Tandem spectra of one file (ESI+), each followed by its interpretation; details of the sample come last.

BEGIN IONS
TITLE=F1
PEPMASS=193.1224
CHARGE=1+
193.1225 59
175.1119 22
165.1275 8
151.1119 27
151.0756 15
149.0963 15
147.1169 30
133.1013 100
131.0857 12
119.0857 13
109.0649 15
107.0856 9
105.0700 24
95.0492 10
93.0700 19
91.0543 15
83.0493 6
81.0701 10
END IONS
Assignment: Composition C12H17O2+; not identified further. tR 582 s.
Assigned peaks: 81.0701 = C6H9+ | 83.0493 = C5H7O+ | 91.0543 = C7H7+ | 93.0700 = C7H9+ | 95.0492 = C6H7O+ (C6H10O lost) | 105.0700 = C8H9+ (C4H8O2 lost) | 107.0856 = C8H11+ (C4H6O2 lost) | 109.0649 = C7H9O+ (C5H8O lost) | 119.0857 = C9H11+ (C3H6O2 lost) | 131.0857 = C10H11+ (C2H6O2 lost) | 133.1013 = C10H13+ (C2H4O2 lost) | 147.1169 = C11H15+ (CH2O2 lost) | 149.0963 = C10H13O+ (C2H4O lost) | 151.0756 = C9H11O2+ (C3H6 lost) | 151.1119 = C10H15O+ (C2H2O lost) | 165.1275 = C11H17O+ (CO lost) | 175.1119 = C12H15O+ (H2O lost) | 193.1225 = C12H17O2+ precursor

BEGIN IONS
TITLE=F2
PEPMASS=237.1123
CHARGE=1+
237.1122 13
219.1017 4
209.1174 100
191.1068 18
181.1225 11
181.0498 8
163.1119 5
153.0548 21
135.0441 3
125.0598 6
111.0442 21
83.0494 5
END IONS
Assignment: Composition C13H17O4+; not identified further. tR 600 s.
Assigned peaks: 83.0494 = C5H7O+ | 111.0442 = C6H7O2+ | 125.0598 = C7H9O2+ | 153.0548 = C8H9O3+ (C5H8O lost) | 163.1119 = C11H15O+ (C2H2O3 lost) | 181.0498 = C9H9O4+ (C4H8 lost) | 181.1225 = C11H17O2+ (C2O2 lost) | 191.1068 = C12H15O2+ (CH2O2 lost) | 209.1174 = C12H17O3+ (CO lost) | 237.1122 = C13H17O4+ precursor

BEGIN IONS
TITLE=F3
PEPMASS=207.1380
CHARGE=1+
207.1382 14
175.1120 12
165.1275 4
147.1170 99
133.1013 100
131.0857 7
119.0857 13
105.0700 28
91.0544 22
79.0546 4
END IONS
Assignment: Composition C13H19O2+; not identified further. tR 583 s.
Assigned peaks: 91.0544 = C7H7+ | 105.0700 = C8H9+ | 119.0857 = C9H11+ (C4H8O2 lost) | 131.0857 = C10H11+ (C3H8O2 lost) | 133.1013 = C10H13+ (C3H6O2 lost) | 147.1170 = C11H15+ (C2H4O2 lost) | 175.1120 = C12H15O+ (CH4O lost) | 207.1382 = C13H19O2+ precursor

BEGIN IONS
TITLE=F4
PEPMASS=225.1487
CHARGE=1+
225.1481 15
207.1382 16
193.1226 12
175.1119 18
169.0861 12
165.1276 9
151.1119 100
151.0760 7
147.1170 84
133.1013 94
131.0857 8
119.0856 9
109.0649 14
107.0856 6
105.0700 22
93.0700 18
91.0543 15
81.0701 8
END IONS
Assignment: Composition C13H21O3+; not identified further. tR 593 s.
Assigned peaks: 81.0701 = C6H9+ | 91.0543 = C7H7+ | 93.0700 = C7H9+ | 105.0700 = C8H9+ | 107.0856 = C8H11+ | 109.0649 = C7H9O+ | 119.0856 = C9H11+ | 131.0857 = C10H11+ (C3H10O3 lost) | 133.1013 = C10H13+ (C3H8O3 lost) | 147.1170 = C11H15+ (C2H6O3 lost) | 151.0760 = C9H11O2+ (C4H10O lost) | 151.1119 = C10H15O+ (C3H6O2 lost) | 165.1276 = C11H17O+ (C2H4O2 lost) | 169.0861 = C9H13O3+ (C4H8 lost) | 175.1119 = C12H15O+ (CH6O2 lost) | 193.1226 = C12H17O2+ (CH4O lost) | 207.1382 = C13H19O2+ (H2O lost) | 225.1481 = C13H21O3+ precursor

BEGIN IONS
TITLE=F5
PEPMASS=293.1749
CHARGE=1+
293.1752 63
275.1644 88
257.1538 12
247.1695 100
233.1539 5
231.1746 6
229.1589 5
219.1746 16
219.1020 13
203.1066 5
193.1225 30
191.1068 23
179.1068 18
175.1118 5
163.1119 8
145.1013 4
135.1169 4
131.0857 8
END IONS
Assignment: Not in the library, but it fragments like Terrecyclic Acid (C=C1C(=O)CC2C3CCC(C(=O)O)C12CC3(C)C) offset by +44.0262 = +C2H4O. That gives C17H24O4 ([M+H]+). The scaffold is a hypothesis. tR 585 s.
Assigned peaks: 131.0857 = C10H11+ | 135.1169 = C10H15+ | 145.1013 = C11H13+ | 163.1119 = C11H15O+ | 175.1118 = C12H15O+ | 191.1068 = C12H15O2+ | 219.1020 = C13H15O3+ (C4H10O lost) | 219.1746 = C15H23O+ (C2H2O3 lost) | 229.1589 = C16H21O+ (CH2O2 + H2O lost) | 231.1746 = C16H23O+ (CH2O3 lost) | 233.1539 = C15H21O2+ (C2H4O2 lost) | 247.1695 = C16H23O2+ (CH2O2 lost) | 257.1538 = C17H21O2+ (2 H2O lost) | 275.1644 = C17H23O3+ (H2O lost) | 293.1752 = C17H25O4+ precursor

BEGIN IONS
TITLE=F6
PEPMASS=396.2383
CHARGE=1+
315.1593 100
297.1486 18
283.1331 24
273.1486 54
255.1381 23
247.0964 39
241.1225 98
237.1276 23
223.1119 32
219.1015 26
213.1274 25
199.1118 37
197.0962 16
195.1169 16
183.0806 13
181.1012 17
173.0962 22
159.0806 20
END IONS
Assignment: Likely formula C21H30O6 ([M+NH4]+, ion C21H34NO6+). tR 604 s.
Assigned peaks: 159.0806 = C11H11O+ | 173.0962 = C12H13O+ | 181.1012 = C14H13+ | 183.0806 = C13H11O+ | 195.1169 = C15H15+ | 197.0962 = C14H13O+ | 199.1118 = C14H15O+ | 213.1274 = C15H17O+ | 219.1015 = C13H15O3+ | 283.1331 = C18H19O3+ | 297.1486 = C19H21O3+ (C2H13NO3 lost) | 315.1593 = C19H23O4+ (C2H11NO2 lost)

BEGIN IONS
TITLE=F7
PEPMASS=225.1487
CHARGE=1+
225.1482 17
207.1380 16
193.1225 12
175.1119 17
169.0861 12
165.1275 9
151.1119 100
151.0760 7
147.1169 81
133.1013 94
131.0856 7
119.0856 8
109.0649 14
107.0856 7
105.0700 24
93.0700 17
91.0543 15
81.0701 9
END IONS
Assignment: Composition C13H21O3+; not identified further. tR 573 s.
Assigned peaks: 81.0701 = C6H9+ | 91.0543 = C7H7+ | 93.0700 = C7H9+ | 105.0700 = C8H9+ | 107.0856 = C8H11+ | 109.0649 = C7H9O+ | 119.0856 = C9H11+ | 131.0856 = C10H11+ (C3H10O3 lost) | 133.1013 = C10H13+ (C3H8O3 lost) | 147.1169 = C11H15+ (C2H6O3 lost) | 151.0760 = C9H11O2+ (C4H10O lost) | 151.1119 = C10H15O+ (C3H6O2 lost) | 165.1275 = C11H17O+ (C2H4O2 lost) | 169.0861 = C9H13O3+ (C4H8 lost) | 175.1119 = C12H15O+ (CH6O2 lost) | 193.1225 = C12H17O2+ (CH4O lost) | 207.1380 = C13H19O2+ (H2O lost) | 225.1482 = C13H21O3+ precursor

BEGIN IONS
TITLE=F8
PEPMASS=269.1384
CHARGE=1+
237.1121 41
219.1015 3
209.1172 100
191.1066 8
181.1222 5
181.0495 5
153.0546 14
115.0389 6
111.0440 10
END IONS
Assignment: Composition C14H21O5+; not identified further. tR 599 s.
Assigned peaks: 111.0440 = C6H7O2+ | 115.0389 = C5H7O3+ | 153.0546 = C8H9O3+ | 181.0495 = C9H9O4+ (C5H12O lost) | 181.1222 = C11H17O2+ (C3H4O3 lost) | 191.1066 = C12H15O2+ (C2H6O3 lost) | 209.1172 = C12H17O3+ (C2H4O2 lost) | 237.1121 = C13H17O4+ (CH4O lost)

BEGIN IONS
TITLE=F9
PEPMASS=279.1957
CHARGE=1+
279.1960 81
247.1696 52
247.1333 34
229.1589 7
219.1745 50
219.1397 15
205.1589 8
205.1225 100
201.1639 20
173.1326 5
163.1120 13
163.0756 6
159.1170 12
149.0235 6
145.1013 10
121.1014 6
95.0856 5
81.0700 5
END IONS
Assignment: Composition C17H27O3+; not identified further. tR 605 s.
Assigned peaks: 81.0700 = C6H9+ | 95.0856 = C7H11+ | 121.1014 = C9H13+ | 145.1013 = C11H13+ | 159.1170 = C12H15+ | 163.0756 = C10H11O2+ | 163.1120 = C11H15O+ | 173.1326 = C13H17+ | 201.1639 = C15H21+ (C2H6O3 lost) | 205.1225 = C13H17O2+ (C4H10O lost) | 205.1589 = C14H21O+ (C3H6O2 lost) | 219.1745 = C15H23O+ (C2H4O2 lost) | 229.1589 = C16H21O+ (CH6O2 lost) | 247.1696 = C16H23O2+ (CH4O lost) | 279.1960 = C17H27O3+ precursor

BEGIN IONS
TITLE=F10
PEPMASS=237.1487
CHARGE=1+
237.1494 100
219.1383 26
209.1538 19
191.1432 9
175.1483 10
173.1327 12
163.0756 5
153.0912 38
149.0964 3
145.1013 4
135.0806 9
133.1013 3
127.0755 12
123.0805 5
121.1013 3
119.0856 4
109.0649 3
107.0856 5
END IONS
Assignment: Likely formula C14H20O3 ([M+H]+, ion C14H21O3+). tR 592 s.
Assigned peaks: 107.0856 = C8H11+ | 109.0649 = C7H9O+ | 119.0856 = C9H11+ | 121.1013 = C9H13+ | 123.0805 = C8H11O+ | 127.0755 = C7H11O2+ | 133.1013 = C10H13+ | 135.0806 = C9H11O+ | 145.1013 = C11H13+ (C3H8O3 lost) | 149.0964 = C10H13O+ (C4H8O2 lost) | 153.0912 = C9H13O2+ (C5H8O lost) | 163.0756 = C10H11O2+ (C4H10O lost) | 173.1327 = C13H17+ (CH2O2 + H2O lost) | 175.1483 = C13H19+ (CH2O3 lost) | 191.1432 = C13H19O+ (CH2O2 lost) | 209.1538 = C13H21O2+ (CO lost) | 219.1383 = C14H19O2+ (H2O lost) | 237.1494 = C14H21O3+ precursor

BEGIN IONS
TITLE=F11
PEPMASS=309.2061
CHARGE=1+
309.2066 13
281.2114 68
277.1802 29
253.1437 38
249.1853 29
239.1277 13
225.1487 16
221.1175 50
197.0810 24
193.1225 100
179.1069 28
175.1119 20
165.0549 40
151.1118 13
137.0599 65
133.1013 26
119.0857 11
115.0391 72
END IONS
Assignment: Composition C18H29O4+; not identified further. tR 594 s.
Assigned peaks: 115.0391 = C5H7O3+ | 119.0857 = C9H11+ | 133.1013 = C10H13+ | 137.0599 = C8H9O2+ | 151.1118 = C10H15O+ | 165.0549 = C9H9O3+ | 175.1119 = C12H15O+ | 179.1069 = C11H15O2+ | 193.1225 = C12H17O2+ | 197.0810 = C10H13O4+ | 221.1175 = C13H17O3+ (C5H12O lost) | 225.1487 = C13H21O3+ (C5H8O lost) | 239.1277 = C13H19O4+ (C5H10 lost) | 249.1853 = C16H25O2+ (C2H4O2 lost) | 253.1437 = C14H21O4+ (C4H8 lost) | 277.1802 = C17H25O3+ (CH4O lost) | 281.2114 = C17H29O3+ (CO lost) | 309.2066 = C18H29O4+ precursor

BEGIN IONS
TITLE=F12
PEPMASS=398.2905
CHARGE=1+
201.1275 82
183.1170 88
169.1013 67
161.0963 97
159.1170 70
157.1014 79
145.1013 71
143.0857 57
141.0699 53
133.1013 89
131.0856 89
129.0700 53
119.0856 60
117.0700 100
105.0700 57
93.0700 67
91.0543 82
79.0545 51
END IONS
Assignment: Composition C22H40NO5+; not identified further. tR 584 s.
Assigned peaks: 79.0545 = C6H7+ | 91.0543 = C7H7+ | 93.0700 = C7H9+ | 105.0700 = C8H9+ | 117.0700 = C9H9+ | 119.0856 = C9H11+ | 129.0700 = C10H9+ | 131.0856 = C10H11+ | 133.1013 = C10H13+ | 141.0699 = C11H9+ | 143.0857 = C11H11+ | 145.1013 = C11H13+ | 157.1014 = C12H13+ | 159.1170 = C12H15+ | 161.0963 = C11H13O+ | 169.1013 = C13H13+ | 183.1170 = C14H15+ | 201.1275 = C14H17O+

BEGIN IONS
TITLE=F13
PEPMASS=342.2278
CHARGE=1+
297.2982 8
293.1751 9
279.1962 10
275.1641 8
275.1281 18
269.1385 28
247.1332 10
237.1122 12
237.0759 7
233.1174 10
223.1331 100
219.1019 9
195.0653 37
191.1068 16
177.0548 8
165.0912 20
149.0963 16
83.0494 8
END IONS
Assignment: Likely formula C18H28O5 ([M+NH4]+, ion C18H32NO5+). tR 592 s.
Assigned peaks: 83.0494 = C5H7O+ | 149.0963 = C10H13O+ | 165.0912 = C10H13O2+ | 177.0548 = C10H9O3+ | 223.1331 = C13H19O3+ | 247.1332 = C15H19O3+ (C3H13NO2 lost) | 269.1385 = C14H21O5+ (C4H11N lost) | 275.1641 = C17H23O3+ (CH9NO2 lost) | 279.1962 = C17H27O3+ (CH5NO2 lost) | 293.1751 = C17H25O4+ (CH7NO lost)

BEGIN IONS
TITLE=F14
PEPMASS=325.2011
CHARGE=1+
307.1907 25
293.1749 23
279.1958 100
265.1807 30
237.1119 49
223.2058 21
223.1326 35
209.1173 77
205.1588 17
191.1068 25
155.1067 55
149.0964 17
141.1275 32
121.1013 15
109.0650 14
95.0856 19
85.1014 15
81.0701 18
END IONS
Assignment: Composition C18H29O5+; not identified further. tR 580 s.
Assigned peaks: 81.0701 = C6H9+ | 85.1014 = C6H13+ | 95.0856 = C7H11+ | 109.0650 = C7H9O+ | 121.1013 = C9H13+ | 141.1275 = C9H17O+ | 149.0964 = C10H13O+ | 155.1067 = C9H15O2+ | 191.1068 = C12H15O2+ | 205.1588 = C14H21O+ | 209.1173 = C12H17O3+ | 223.1326 = C13H19O3+ | 223.2058 = C15H27O+ | 237.1119 = C13H17O4+ (C5H12O lost) | 265.1807 = C16H25O3+ (C2H4O2 lost) | 279.1958 = C17H27O3+ (CH2O2 lost) | 293.1749 = C17H25O4+ (CH4O lost) | 307.1907 = C18H27O4+ (H2O lost)

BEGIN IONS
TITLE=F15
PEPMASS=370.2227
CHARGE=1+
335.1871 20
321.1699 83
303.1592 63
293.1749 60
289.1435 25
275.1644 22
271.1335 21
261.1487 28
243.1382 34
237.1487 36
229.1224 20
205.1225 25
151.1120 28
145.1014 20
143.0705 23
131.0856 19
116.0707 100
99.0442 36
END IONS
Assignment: Composition C19H32NO6+; not identified further. tR 572 s.
Assigned peaks: 99.0442 = C5H7O2+ | 131.0856 = C10H11+ | 143.0705 = C7H11O3+ | 145.1014 = C11H13+ | 151.1120 = C10H15O+ | 205.1225 = C13H17O2+ | 237.1487 = C14H21O3+ | 243.1382 = C16H19O2+ | 261.1487 = C16H21O3+ | 271.1335 = C17H19O3+ (C2H13NO3 lost) | 275.1644 = C17H23O3+ (C2H9NO3 lost) | 289.1435 = C17H21O4+ (C2H11NO2 lost) | 293.1749 = C17H25O4+ (C2H7NO2 lost) | 303.1592 = C18H23O4+ (CH9NO2 lost) | 321.1699 = C18H25O5+ (CH7NO lost)

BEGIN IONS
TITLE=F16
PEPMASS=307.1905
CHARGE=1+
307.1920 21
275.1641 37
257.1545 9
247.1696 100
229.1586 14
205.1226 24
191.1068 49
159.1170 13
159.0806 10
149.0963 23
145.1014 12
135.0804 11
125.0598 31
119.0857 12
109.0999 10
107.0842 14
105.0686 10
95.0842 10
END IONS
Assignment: Composition C18H27O4+; not identified further. tR 600 s.
Assigned peaks: 119.0857 = C9H11+ | 125.0598 = C7H9O2+ | 135.0804 = C9H11O+ | 145.1014 = C11H13+ | 149.0963 = C10H13O+ | 159.0806 = C11H11O+ | 159.1170 = C12H15+ | 191.1068 = C12H15O2+ | 205.1226 = C13H17O2+ | 229.1586 = C16H21O+ (C2H6O3 lost) | 247.1696 = C16H23O2+ (C2H4O2 lost) | 257.1545 = C17H21O2+ (CH6O2 lost) | 275.1641 = C17H23O3+ (CH4O lost) | 307.1920 = C18H27O4+ precursor

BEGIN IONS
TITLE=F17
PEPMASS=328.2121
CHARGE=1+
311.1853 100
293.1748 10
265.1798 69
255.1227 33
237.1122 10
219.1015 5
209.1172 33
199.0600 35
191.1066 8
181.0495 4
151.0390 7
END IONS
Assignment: Likely formula C17H26O5 ([M+NH4]+, ion C17H30NO5+). tR 579 s.
Assigned peaks: 151.0390 = C8H7O3+ | 199.0600 = C9H11O5+ | 209.1172 = C12H17O3+ | 255.1227 = C13H19O5+ (C4H11N lost) | 265.1798 = C16H25O3+ (CH5NO2 lost) | 293.1748 = C17H25O4+ (H2O + NH3 lost) | 311.1853 = C17H27O5+ (NH3 lost)

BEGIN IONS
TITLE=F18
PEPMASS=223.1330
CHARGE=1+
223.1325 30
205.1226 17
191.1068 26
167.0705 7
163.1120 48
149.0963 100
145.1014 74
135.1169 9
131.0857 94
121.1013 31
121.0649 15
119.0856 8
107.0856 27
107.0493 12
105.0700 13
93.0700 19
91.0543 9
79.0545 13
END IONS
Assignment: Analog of Methyl jasmonate (CCC=CCC1C(=O)CCC1CC(=O)OC); mass difference -2.0157, -H2. Likely C13H18O3, observed as [M+H]+. Most simply two fewer hydrogens (one more ring or double bond), position undetermined. The link is tentative. Co-elutes with F13, which gives this ion as a fragment: possibly formed in the source. tR 594 s.
Assigned peaks: 79.0545 = C6H7+ | 91.0543 = C7H7+ | 93.0700 = C7H9+ | 105.0700 = C8H9+ | 107.0493 = C7H7O+ | 107.0856 = C8H11+ | 119.0856 = C9H11+ | 121.0649 = C8H9O+ | 121.1013 = C9H13+ | 131.0857 = C10H11+ (C3H8O3 lost) | 145.1014 = C11H13+ (C2H6O3 lost) | 149.0963 = C10H13O+ (C3H6O2 lost) | 163.1120 = C11H15O+ (C2H4O2 lost) | 167.0705 = C9H11O3+ (C4H8 lost) | 191.1068 = C12H15O2+ (CH4O lost) | 205.1226 = C13H17O2+ (H2O lost) | 223.1325 = C13H19O3+ precursor

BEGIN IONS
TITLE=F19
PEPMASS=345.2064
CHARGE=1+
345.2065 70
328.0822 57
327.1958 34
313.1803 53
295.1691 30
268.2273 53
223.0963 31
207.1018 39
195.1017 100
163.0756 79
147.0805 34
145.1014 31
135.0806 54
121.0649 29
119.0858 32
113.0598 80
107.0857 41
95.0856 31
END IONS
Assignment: Composition C21H29O4+; not identified further. tR 607 s.
Assigned peaks: 95.0856 = C7H11+ | 107.0857 = C8H11+ | 113.0598 = C6H9O2+ | 119.0858 = C9H11+ | 121.0649 = C8H9O+ | 135.0806 = C9H11O+ | 145.1014 = C11H13+ | 147.0805 = C10H11O+ | 163.0756 = C10H11O2+ | 195.1017 = C11H15O3+ | 207.1018 = C12H15O3+ | 223.0963 = C12H15O4+ | 295.1691 = C20H23O2+ (CH6O2 lost) | 313.1803 = C20H25O3+ (CH4O lost) | 327.1958 = C21H27O3+ (H2O lost) | 345.2065 = C21H29O4+ precursor

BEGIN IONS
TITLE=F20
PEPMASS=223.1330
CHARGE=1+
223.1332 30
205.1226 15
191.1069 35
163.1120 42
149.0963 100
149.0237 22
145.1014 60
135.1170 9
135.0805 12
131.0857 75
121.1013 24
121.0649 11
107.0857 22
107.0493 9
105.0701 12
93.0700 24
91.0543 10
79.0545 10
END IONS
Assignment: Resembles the [M+H]+ spectrum of Methyl jasmonate (CCC=CCC1C(=O)CCC1CC(=O)OC, m/z 225.1485); the precursor differs by -H2. Likely C13H18O3, observed as [M+H]+. Likely change: two fewer hydrogens (one more ring or double bond). The scaffold is a hypothesis. tR 575 s.
Assigned peaks: 79.0545 = C6H7+ | 91.0543 = C7H7+ | 93.0700 = C7H9+ | 105.0701 = C8H9+ | 107.0493 = C7H7O+ | 107.0857 = C8H11+ | 121.0649 = C8H9O+ | 121.1013 = C9H13+ | 131.0857 = C10H11+ (C3H8O3 lost) | 145.1014 = C11H13+ (C2H6O3 lost) | 149.0963 = C10H13O+ (C3H6O2 lost) | 163.1120 = C11H15O+ (C2H4O2 lost) | 191.1069 = C12H15O2+ (CH4O lost) | 205.1226 = C13H17O2+ (H2O lost) | 223.1332 = C13H19O3+ precursor

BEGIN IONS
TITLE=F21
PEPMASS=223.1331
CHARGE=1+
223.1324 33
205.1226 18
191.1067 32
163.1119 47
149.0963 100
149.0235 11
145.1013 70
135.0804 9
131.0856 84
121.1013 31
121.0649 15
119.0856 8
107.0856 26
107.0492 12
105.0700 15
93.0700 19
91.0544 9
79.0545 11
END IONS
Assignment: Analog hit: Methyl jasmonate | CCC=CCC1C(=O)CCC1CC(=O)OC | [M+H]+ | delta -2.0157 | -H2. Likely C13H18O3, observed as [M+H]+. Probably two fewer hydrogens (one more ring or double bond); the site is not known. The scaffold is a hypothesis. tR 588 s.
Assigned peaks: 79.0545 = C6H7+ | 91.0544 = C7H7+ | 93.0700 = C7H9+ | 105.0700 = C8H9+ | 107.0492 = C7H7O+ | 107.0856 = C8H11+ | 119.0856 = C9H11+ | 121.0649 = C8H9O+ | 121.1013 = C9H13+ | 131.0856 = C10H11+ (C3H8O3 lost) | 145.1013 = C11H13+ (C2H6O3 lost) | 149.0963 = C10H13O+ (C3H6O2 lost) | 163.1119 = C11H15O+ (C2H4O2 lost) | 191.1067 = C12H15O2+ (CH4O lost) | 205.1226 = C13H17O2+ (H2O lost) | 223.1324 = C13H19O3+ precursor

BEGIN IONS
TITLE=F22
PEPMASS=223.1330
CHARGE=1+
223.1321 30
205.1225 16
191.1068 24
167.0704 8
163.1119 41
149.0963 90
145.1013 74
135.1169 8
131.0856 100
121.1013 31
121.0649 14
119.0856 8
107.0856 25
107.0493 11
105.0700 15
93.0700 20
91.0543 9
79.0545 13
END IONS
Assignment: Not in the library, but it fragments like Methyl jasmonate (CCC=CCC1C(=O)CCC1CC(=O)OC) offset by -2.0157 = -H2. That gives C13H18O3 ([M+H]+). Most simply two fewer hydrogens (one more ring or double bond), position undetermined. The formula is firmer than the structure. tR 603 s.
Assigned peaks: 79.0545 = C6H7+ | 91.0543 = C7H7+ | 93.0700 = C7H9+ | 105.0700 = C8H9+ | 107.0493 = C7H7O+ | 107.0856 = C8H11+ | 119.0856 = C9H11+ | 121.0649 = C8H9O+ | 121.1013 = C9H13+ | 131.0856 = C10H11+ (C3H8O3 lost) | 145.1013 = C11H13+ (C2H6O3 lost) | 149.0963 = C10H13O+ (C3H6O2 lost) | 163.1119 = C11H15O+ (C2H4O2 lost) | 167.0704 = C9H11O3+ (C4H8 lost) | 191.1068 = C12H15O2+ (CH4O lost) | 205.1225 = C13H17O2+ (H2O lost) | 223.1321 = C13H19O3+ precursor

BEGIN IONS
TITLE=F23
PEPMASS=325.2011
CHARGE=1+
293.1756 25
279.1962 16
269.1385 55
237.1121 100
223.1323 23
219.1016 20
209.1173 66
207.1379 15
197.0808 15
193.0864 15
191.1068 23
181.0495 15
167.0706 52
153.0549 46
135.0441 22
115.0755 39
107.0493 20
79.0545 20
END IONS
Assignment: Composition C18H29O5+; not identified further. tR 587 s.
Assigned peaks: 79.0545 = C6H7+ | 107.0493 = C7H7O+ | 115.0755 = C6H11O2+ | 135.0441 = C8H7O2+ | 153.0549 = C8H9O3+ | 167.0706 = C9H11O3+ | 181.0495 = C9H9O4+ | 191.1068 = C12H15O2+ | 193.0864 = C11H13O3+ | 197.0808 = C10H13O4+ | 207.1379 = C13H19O2+ | 209.1173 = C12H17O3+ | 223.1323 = C13H19O3+ | 237.1121 = C13H17O4+ (C5H12O lost) | 269.1385 = C14H21O5+ (C4H8 lost) | 279.1962 = C17H27O3+ (CH2O2 lost) | 293.1756 = C17H25O4+ (CH4O lost)

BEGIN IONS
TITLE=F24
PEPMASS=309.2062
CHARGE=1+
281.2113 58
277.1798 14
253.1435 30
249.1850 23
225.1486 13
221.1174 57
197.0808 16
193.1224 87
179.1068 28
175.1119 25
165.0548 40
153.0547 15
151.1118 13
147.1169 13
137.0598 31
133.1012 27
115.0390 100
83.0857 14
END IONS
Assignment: Composition C18H29O4+; not identified further. tR 586 s.
Assigned peaks: 83.0857 = C6H11+ | 115.0390 = C5H7O3+ | 133.1012 = C10H13+ | 137.0598 = C8H9O2+ | 147.1169 = C11H15+ | 151.1118 = C10H15O+ | 153.0547 = C8H9O3+ | 165.0548 = C9H9O3+ | 175.1119 = C12H15O+ | 179.1068 = C11H15O2+ | 193.1224 = C12H17O2+ | 197.0808 = C10H13O4+ | 221.1174 = C13H17O3+ (C5H12O lost) | 225.1486 = C13H21O3+ (C5H8O lost) | 249.1850 = C16H25O2+ (C2H4O2 lost) | 253.1435 = C14H21O4+ (C4H8 lost) | 277.1798 = C17H25O3+ (CH4O lost) | 281.2113 = C17H29O3+ (CO lost)

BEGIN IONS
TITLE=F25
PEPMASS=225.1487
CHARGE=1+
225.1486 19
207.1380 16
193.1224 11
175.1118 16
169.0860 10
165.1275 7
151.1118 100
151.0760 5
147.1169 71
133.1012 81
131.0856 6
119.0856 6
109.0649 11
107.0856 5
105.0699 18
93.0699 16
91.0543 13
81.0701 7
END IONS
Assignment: Composition C13H21O3+; not identified further. tR 587 s.
Assigned peaks: 81.0701 = C6H9+ | 91.0543 = C7H7+ | 93.0699 = C7H9+ | 105.0699 = C8H9+ | 107.0856 = C8H11+ | 109.0649 = C7H9O+ | 119.0856 = C9H11+ | 131.0856 = C10H11+ (C3H10O3 lost) | 133.1012 = C10H13+ (C3H8O3 lost) | 147.1169 = C11H15+ (C2H6O3 lost) | 151.0760 = C9H11O2+ (C4H10O lost) | 151.1118 = C10H15O+ (C3H6O2 lost) | 165.1275 = C11H17O+ (C2H4O2 lost) | 169.0860 = C9H13O3+ (C4H8 lost) | 175.1118 = C12H15O+ (CH6O2 lost) | 193.1224 = C12H17O2+ (CH4O lost) | 207.1380 = C13H19O2+ (H2O lost) | 225.1486 = C13H21O3+ precursor

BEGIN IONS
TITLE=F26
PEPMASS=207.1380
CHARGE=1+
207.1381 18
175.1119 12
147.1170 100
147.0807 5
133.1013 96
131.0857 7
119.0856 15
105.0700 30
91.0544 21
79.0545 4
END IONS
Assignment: Composition C13H19O2+; not identified further. tR 577 s.
Assigned peaks: 79.0545 = C6H7+ | 91.0544 = C7H7+ | 105.0700 = C8H9+ | 119.0856 = C9H11+ (C4H8O2 lost) | 131.0857 = C10H11+ (C3H8O2 lost) | 133.1013 = C10H13+ (C3H6O2 lost) | 147.0807 = C10H11O+ (C3H8O lost) | 147.1170 = C11H15+ (C2H4O2 lost) | 175.1119 = C12H15O+ (CH4O lost) | 207.1381 = C13H19O2+ precursor

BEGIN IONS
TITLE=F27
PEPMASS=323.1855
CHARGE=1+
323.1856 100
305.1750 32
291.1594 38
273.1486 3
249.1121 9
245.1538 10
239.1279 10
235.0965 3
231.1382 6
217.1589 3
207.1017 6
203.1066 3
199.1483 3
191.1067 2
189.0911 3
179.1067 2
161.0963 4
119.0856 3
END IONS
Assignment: Likely formula C18H26O5 ([M+H]+, ion C18H27O5+). tR 601 s.
Assigned peaks: 119.0856 = C9H11+ | 161.0963 = C11H13O+ | 179.1067 = C11H15O2+ | 189.0911 = C12H13O2+ | 191.1067 = C12H15O2+ | 199.1483 = C15H19+ | 203.1066 = C13H15O2+ | 207.1017 = C12H15O3+ | 217.1589 = C15H21O+ | 231.1382 = C15H19O2+ (C3H8O3 lost) | 235.0965 = C13H15O4+ (C5H12O lost) | 239.1279 = C13H19O4+ (C5H8O lost) | 245.1538 = C16H21O2+ (C2H6O3 lost) | 249.1121 = C14H17O4+ (C4H10O lost) | 273.1486 = C17H21O3+ (CH6O2 lost) | 291.1594 = C17H23O4+ (CH4O lost) | 305.1750 = C18H25O4+ (H2O lost) | 323.1856 = C18H27O5+ precursor

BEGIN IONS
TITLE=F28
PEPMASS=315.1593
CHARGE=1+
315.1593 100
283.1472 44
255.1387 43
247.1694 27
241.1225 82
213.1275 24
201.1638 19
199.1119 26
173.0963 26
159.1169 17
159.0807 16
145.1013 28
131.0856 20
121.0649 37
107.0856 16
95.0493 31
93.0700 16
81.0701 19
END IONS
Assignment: Composition C19H23O4+; not identified further. tR 609 s.
Assigned peaks: 81.0701 = C6H9+ | 93.0700 = C7H9+ | 95.0493 = C6H7O+ | 107.0856 = C8H11+ | 121.0649 = C8H9O+ | 131.0856 = C10H11+ | 145.1013 = C11H13+ | 159.0807 = C11H11O+ | 159.1169 = C12H15+ | 173.0963 = C12H13O+ | 199.1119 = C14H15O+ | 201.1638 = C15H21+ | 213.1275 = C15H17O+ | 241.1225 = C16H17O2+ (C3H6O2 lost) | 255.1387 = C17H19O2+ (C2H4O2 lost) | 315.1593 = C19H23O4+ precursor

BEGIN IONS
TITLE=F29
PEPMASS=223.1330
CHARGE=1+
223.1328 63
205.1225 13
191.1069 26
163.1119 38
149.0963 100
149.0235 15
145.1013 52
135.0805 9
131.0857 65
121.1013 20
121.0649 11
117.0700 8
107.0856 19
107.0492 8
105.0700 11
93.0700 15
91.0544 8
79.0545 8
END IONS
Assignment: Level 3: related to the [M+H]+ ion of Methyl jasmonate, CCC=CCC1C(=O)CCC1CC(=O)OC, with -H2 (-2.0157 Da). Likely C13H18O3, observed as [M+H]+. Suggests two fewer hydrogens (one more ring or double bond). Treat the relationship as a lead only. tR 581 s.
Assigned peaks: 79.0545 = C6H7+ | 91.0544 = C7H7+ | 93.0700 = C7H9+ | 105.0700 = C8H9+ | 107.0492 = C7H7O+ | 107.0856 = C8H11+ | 117.0700 = C9H9+ | 121.0649 = C8H9O+ | 121.1013 = C9H13+ | 131.0857 = C10H11+ (C3H8O3 lost) | 145.1013 = C11H13+ (C2H6O3 lost) | 149.0963 = C10H13O+ (C3H6O2 lost) | 163.1119 = C11H15O+ (C2H4O2 lost) | 191.1069 = C12H15O2+ (CH4O lost) | 205.1225 = C13H17O2+ (H2O lost) | 223.1328 = C13H19O3+ precursor

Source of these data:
Source given for the study: Ocean Environmental Samples
Mass spectrometer: Q Exactive
Sample: setting: ocean, CCE P2107 cruise; method: Q Exactive
Data set: 220420 CCEP2107JA EnvMetabOrbi
